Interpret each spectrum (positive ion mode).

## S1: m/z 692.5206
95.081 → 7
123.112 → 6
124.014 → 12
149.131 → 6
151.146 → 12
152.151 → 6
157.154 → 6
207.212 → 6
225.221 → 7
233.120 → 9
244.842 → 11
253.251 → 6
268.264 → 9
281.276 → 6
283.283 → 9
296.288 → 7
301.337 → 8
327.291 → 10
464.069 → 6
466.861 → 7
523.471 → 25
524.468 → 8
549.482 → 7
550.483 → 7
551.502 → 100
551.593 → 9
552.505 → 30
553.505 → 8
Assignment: phosphatidylethanolamine; PE 32:0; C37H74NO8P; [M+H]+. RT 198 s.

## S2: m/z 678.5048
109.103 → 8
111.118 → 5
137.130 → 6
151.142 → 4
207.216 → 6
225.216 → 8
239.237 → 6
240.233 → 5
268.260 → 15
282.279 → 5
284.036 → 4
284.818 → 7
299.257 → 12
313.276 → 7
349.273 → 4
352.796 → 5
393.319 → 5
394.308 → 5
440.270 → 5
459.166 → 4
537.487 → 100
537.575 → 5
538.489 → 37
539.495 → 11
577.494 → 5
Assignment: [M+H]+ of PE 31:0, C36H72NO8P (rule-based lipid annotation). Only the total of carbons and double bonds is known. RT 183 s.

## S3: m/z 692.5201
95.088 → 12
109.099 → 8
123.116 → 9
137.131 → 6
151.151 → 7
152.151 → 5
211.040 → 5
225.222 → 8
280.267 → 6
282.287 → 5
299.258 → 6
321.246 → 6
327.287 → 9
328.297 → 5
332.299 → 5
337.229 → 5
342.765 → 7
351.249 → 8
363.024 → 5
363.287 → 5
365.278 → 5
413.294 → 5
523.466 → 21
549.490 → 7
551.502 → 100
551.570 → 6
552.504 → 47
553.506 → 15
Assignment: [M+H]+ of PE 32:0, C37H74NO8P (rule-based lipid annotation). Sum composition; the individual chains are not resolved. RT 167 s.

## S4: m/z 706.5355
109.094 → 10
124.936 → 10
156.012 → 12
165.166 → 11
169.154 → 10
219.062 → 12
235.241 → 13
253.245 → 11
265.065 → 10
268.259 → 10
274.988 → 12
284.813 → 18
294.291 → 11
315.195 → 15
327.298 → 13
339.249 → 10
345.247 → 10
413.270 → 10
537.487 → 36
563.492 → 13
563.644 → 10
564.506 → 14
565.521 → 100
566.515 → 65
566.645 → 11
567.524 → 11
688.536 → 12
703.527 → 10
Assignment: Fragments are those of a phosphatidylethanolamine. Mass fits PE 33:0, C38H76NO8P, as [M+H]+. RT 1138 s.

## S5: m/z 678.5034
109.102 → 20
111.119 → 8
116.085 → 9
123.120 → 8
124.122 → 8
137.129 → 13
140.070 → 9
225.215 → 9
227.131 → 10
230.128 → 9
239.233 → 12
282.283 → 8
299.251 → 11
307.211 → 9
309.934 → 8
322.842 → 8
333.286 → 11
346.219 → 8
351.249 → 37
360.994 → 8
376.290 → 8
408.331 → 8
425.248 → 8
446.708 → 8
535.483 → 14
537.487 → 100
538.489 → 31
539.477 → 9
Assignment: Fragments are those of a phosphatidylethanolamine. Mass fits PE 31:0, C36H72NO8P, as [M+H]+. RT 415 s.

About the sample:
MS platform: maXis
Run type: blank
Title: Cave Bacteria Metabolic Profiling
Keywords: Cave Bacteria
